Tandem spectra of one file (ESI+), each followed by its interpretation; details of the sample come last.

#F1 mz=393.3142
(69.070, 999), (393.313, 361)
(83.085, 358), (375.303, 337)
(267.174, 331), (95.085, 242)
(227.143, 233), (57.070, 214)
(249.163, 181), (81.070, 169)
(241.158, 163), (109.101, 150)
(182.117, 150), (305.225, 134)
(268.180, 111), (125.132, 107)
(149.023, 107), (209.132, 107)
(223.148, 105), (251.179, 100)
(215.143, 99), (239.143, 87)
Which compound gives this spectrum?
Composition C28H41O+; not identified further. Retention time: 9.2 min.

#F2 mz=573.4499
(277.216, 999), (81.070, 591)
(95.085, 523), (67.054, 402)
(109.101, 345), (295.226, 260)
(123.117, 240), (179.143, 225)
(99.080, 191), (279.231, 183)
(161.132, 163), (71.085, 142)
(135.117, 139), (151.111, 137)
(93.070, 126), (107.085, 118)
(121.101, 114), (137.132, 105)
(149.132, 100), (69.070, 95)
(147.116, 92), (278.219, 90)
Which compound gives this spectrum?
Best ion formula, uncertain: C36H61O5+. Retention time: 9.5 min.

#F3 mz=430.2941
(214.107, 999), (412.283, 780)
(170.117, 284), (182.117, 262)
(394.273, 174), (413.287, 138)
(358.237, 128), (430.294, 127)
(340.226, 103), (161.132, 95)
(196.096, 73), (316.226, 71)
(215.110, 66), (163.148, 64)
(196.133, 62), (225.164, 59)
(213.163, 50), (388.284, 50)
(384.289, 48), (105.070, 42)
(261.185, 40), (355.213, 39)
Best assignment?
[M+H]+ of C26H39NO4; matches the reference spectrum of CCC(C)c1c(O)c(C(=O)C2C3C(C)CC(C)CC3C=CC2C2(C)OC2C)c(O)n1C. Retention time: 9.3 min.

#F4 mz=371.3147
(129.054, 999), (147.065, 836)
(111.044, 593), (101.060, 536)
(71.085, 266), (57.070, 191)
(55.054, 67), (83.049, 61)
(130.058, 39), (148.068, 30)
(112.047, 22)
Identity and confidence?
Putatively Di(2-ethylhexyl) adipate (C22H42O4, [M+H]+): CCCCC(CC)COC(=O)CCCCC(=O)OCC(CC)CCCC. Class: Lipids and lipid-like molecules > Fatty Acyls. Retention time: 9.2 min.

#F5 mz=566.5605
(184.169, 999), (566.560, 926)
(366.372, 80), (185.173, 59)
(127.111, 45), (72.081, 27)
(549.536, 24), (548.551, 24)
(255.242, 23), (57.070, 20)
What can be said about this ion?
Fragments: 366.372 C24H48NO+, 184.169 C11H22NO+, 127.111 C8H15O+. Ion C35H72N3O2+, likely [M+H]+ of C35H71N3O2; structure open. Likely class: Fatty Acyls. Retention time: 9.5 min.
Candidates for C35H71N3O2 [M+H]+, with the chance of each: 0.14 CCCCCCCCCCCCCCCCCCCC(=O)NCCCCNCCCNC(=O)CCCCCCC (in silico); 0.86 none of these

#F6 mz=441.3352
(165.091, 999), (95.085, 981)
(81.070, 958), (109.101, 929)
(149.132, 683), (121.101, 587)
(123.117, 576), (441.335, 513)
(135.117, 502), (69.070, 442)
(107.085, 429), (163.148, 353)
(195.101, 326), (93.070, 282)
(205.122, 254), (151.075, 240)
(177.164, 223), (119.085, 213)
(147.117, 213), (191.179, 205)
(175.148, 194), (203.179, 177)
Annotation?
Main product ions: 149.132 C11H17+, 135.117 C10H15+, 123.117 C9H15+, 109.101 C8H13+, 95.085 C7H11+, 81.070 C6H9+. Level 3: related to the [M+H]+ ion of Alpha-Boswellic acid, CC1(C)CCC2(C)CCC3(C)C(=CCC4C5(C)CCC(O)C(C)(C(=O)O)C5CCC43C)C2C1, with -CH4 (-16.0313 Da). So [M+H]+ of C29H44O3. The formula is firmer than the structure. Retention time: 9.5 min.

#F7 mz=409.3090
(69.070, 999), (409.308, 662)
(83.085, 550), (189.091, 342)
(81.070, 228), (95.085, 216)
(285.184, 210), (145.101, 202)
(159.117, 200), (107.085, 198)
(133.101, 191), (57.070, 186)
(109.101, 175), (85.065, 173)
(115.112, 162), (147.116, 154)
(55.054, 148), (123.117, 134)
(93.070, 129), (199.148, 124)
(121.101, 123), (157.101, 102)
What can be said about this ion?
Composition C28H41O2+; not identified further. Retention time: 9.2 min.

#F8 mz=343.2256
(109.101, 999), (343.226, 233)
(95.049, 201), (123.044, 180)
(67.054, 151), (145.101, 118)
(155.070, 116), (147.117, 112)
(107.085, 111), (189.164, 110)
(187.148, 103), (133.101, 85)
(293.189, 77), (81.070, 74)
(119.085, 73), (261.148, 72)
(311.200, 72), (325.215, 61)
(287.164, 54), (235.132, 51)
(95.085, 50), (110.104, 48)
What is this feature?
Peaks explained: 123.044 C7H7O2+, 109.101 C8H13+, 95.049 C6H7O+. Composition C22H31O3+; not identified further. Likely class: Prenol lipids. Retention time: 9.5 min.

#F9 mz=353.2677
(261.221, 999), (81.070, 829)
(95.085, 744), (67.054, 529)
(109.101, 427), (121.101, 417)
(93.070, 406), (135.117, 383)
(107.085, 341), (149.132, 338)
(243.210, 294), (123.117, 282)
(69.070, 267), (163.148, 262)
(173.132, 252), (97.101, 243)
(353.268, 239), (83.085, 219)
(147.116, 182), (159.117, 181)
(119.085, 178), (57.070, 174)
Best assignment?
Composition C21H37O4+; not identified further. Likely class: Fatty Acyls. Retention time: 9.5 min.

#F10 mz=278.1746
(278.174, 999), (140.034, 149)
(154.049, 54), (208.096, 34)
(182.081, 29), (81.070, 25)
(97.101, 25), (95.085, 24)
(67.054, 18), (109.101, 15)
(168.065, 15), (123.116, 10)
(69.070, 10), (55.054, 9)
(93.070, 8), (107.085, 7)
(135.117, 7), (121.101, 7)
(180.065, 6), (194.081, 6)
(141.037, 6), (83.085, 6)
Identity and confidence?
Fragment formulas: 208.096 C11H14NO3+, 182.081 C9H12NO3+, 154.049 C7H8NO3+, 140.034 C6H6NO3+, 97.101 C7H13+, 81.070 C6H9+. Composition C16H24NO3+; not identified further. Retention time: 9.4 min.

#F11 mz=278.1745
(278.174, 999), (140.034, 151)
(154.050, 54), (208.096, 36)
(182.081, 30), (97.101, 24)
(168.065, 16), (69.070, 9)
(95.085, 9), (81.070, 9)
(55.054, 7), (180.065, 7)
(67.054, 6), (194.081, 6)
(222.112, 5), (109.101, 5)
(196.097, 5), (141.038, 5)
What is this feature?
Ion C16H24NO3+, likely [M+H]+ of C16H23NO3; structure open. Retention time: 9.2 min.
Candidates for C16H23NO3 [M+H]+, with the chance of each: 0.33 Cordypyridone B, C=CC1(C)CC(C)CC(C)C1c1c(O)ccn(O)c1=O; 0.16 CC1CC(C)C2c3c(ccn(O)c3=O)OC(C)C2(C)C1; 0.12 C=CCC1CC(C)CC(C)C1c1c(O)ccn(O)c1=O; 0.10 Hypocrellutin A, CC1CC(C)C2c3c(ccn(O)c3=O)OC(C)(C1)C2C; 0.29 none of these

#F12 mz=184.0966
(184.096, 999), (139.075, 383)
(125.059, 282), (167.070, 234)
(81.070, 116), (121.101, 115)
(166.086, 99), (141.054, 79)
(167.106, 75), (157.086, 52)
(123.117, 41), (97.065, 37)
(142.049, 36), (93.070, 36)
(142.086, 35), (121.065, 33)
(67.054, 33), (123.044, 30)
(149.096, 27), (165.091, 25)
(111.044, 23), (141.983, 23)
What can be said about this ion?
Peaks explained: 139.075 C8H11O2+, 125.059 C7H9O2+. Composition C9H14NO3+; not identified further. Retention time: 9.2 min.
Candidates for C9H13NO3 [M+H]+, with the chance of each: 0.18 3-Aipta, CC(=O)C1=C(O)C(C(C)C)NC1=O; 0.82 none of these

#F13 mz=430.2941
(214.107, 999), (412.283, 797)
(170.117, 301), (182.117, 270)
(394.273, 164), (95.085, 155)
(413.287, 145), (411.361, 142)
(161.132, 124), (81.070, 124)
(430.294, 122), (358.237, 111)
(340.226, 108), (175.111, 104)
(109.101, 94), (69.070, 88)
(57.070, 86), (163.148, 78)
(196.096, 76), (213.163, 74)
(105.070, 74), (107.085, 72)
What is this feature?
Level 3: C26H39NO4 | [M+H]+ | CCC(C)c1c(O)c(C(=O)C2C3C(C)CC(C)CC3C=CC2C2(C)OC2C)c(O)n1C or isomer. Retention time: 9.5 min.

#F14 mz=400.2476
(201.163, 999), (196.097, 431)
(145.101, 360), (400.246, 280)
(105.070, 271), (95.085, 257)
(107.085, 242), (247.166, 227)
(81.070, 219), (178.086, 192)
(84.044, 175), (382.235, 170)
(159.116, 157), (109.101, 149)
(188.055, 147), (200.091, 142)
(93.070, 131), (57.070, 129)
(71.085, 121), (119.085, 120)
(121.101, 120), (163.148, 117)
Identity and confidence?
Tentative: Altersetin (C24H33NO4, [M+H]+), CC=CC=CC1C=CC2CC(C)CCC2C1(C)C(O)=C1C(=O)C(C(C)O)N=C1O, or a close isomer. Alternative with the same formula: CC=CC=CC1C=CC2CC(C)CCC2C1(C)C(=O)c1c(O)[nH]c(C(C)O)c1O. Class: Organoheterocyclic compounds > Pyrrolines. Retention time: 9.4 min.

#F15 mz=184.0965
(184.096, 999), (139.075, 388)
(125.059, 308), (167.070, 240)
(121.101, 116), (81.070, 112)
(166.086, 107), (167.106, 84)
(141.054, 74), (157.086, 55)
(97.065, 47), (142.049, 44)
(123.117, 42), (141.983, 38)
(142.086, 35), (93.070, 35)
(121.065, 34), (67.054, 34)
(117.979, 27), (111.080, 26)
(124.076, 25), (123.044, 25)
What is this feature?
Composition C9H14NO3+; not identified further. Retention time: 9.3 min.

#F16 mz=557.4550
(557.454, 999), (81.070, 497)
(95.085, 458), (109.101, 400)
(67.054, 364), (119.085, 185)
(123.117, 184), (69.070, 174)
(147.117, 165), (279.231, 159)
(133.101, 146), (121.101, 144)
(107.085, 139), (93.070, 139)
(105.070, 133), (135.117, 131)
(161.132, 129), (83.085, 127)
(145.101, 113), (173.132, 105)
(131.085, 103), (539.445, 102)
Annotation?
Composition C36H61O4+; not identified further. Likely class: Fatty Acyls. Retention time: 9.5 min.

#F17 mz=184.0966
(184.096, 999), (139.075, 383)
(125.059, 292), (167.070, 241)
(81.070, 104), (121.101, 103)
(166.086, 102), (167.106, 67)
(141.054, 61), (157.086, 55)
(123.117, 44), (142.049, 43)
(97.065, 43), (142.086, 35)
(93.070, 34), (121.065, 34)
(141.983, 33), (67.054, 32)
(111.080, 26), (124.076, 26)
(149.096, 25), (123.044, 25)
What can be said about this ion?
Assigned ions: 167.070 C9H11O3+, 139.075 C8H11O2+, 125.059 C7H9O2+. Composition C9H14NO3+; not identified further. Retention time: 9.5 min.

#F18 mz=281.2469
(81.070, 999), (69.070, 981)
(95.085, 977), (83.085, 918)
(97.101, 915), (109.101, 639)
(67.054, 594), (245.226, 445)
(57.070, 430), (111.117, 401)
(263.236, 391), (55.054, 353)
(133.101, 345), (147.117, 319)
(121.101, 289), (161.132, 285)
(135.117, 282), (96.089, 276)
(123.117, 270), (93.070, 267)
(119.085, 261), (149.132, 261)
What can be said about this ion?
Composition C18H33O2+; not identified further. Retention time: 9.2 min.

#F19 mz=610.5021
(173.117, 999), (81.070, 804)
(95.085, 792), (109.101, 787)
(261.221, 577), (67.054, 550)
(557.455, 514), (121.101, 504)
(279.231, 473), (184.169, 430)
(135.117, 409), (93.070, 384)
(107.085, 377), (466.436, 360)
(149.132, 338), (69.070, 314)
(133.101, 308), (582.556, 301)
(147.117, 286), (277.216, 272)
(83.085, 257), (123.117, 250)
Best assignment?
Fragments: 261.221 C18H29O+, 173.117 C9H17O3+, 109.101 C8H13+, 95.085 C7H11+, 81.070 C6H9+, 67.054 C5H7+. Composition C36H68NO6+; not identified further. Retention time: 9.4 min.

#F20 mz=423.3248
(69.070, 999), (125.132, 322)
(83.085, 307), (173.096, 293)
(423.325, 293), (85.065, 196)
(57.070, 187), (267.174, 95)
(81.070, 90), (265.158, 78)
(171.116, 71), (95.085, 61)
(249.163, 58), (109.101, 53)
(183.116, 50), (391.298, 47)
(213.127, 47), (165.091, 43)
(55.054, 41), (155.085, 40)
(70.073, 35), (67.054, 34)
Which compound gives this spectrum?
Fragments: 173.096 C12H13O+, 125.132 C9H17+, 83.085 C6H11+, 69.070 C5H9+. Composition C29H43O2+; not identified further. Retention time: 9.4 min.
Candidates for C29H42O2 [M+H]+, with the chance of each: 0.06 COC1CC2(C)C(CCC2C(C)C=CC(C)C(C)C)c2cc3c(c(C)c21)CC(=O)CC3 (in silico); 0.05 COC1CC(C(C)C=CC(C)C(C)C)C2(C)CCC3C(=C12)C=CC1=CC(=O)CCC13C; 0.89 none of these

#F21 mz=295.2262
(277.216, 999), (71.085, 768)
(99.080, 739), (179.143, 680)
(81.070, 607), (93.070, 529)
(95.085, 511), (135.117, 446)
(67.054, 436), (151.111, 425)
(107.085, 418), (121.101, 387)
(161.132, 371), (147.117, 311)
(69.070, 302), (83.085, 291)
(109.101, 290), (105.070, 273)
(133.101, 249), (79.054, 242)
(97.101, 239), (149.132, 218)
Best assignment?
Composition C18H31O3+; not identified further. Retention time: 9.4 min.

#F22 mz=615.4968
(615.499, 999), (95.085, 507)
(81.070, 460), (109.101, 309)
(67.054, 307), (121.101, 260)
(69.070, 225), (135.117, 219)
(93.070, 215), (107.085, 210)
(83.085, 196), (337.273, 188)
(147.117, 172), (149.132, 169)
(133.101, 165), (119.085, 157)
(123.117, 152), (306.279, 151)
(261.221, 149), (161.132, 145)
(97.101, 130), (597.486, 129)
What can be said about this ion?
Composition C39H67O5+; not identified further. Retention time: 9.4 min.

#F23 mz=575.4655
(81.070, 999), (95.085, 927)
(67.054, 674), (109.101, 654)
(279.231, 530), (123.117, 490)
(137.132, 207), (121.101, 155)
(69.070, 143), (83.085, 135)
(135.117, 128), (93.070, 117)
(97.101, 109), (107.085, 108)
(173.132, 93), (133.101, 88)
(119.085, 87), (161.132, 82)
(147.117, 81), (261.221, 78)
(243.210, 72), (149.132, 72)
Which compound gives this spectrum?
Best ion formula, uncertain: C36H63O5+. This ion alone may not settle the call. Retention time: 9.4 min.

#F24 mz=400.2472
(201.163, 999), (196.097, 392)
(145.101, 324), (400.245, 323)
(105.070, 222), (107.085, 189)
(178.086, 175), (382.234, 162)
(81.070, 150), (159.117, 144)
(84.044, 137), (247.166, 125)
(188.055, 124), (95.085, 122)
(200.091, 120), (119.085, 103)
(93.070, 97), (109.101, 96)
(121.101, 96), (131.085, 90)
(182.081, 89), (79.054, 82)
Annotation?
C24H33NO4, [M+H]+: Altersetin or an isomer (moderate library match). CC=CC=CC1C=CC2CC(C)CCC2C1(C)C(O)=C1C(=O)C(C(C)O)N=C1O Ambiguous: CC=CC=CC1C=CC2CC(C)CCC2C1(C)C(=O)c1c(O)[nH]c(C(C)O)c1O fits too. Retention time: 9.1 min.

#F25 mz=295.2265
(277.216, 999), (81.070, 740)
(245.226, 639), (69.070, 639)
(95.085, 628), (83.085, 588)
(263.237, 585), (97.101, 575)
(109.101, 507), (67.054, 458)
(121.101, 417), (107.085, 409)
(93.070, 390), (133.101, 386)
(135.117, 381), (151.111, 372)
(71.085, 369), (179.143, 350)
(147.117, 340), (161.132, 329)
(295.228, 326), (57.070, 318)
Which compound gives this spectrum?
Fragments: 277.216 C18H29O2+, 81.070 C6H9+. Composition C18H31O3+; not identified further. Retention time: 9.2 min.

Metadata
Source: Alternaria
MS platform: Q Exactive
Preparation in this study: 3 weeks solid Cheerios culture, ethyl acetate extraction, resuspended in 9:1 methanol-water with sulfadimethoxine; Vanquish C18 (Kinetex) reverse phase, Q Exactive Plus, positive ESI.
Extract: ethyl acetate
Method: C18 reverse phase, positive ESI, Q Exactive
Material: fungal culture extract
Time: 3 weeks
Dataset: Chemical and Genetic Fungal Diversity
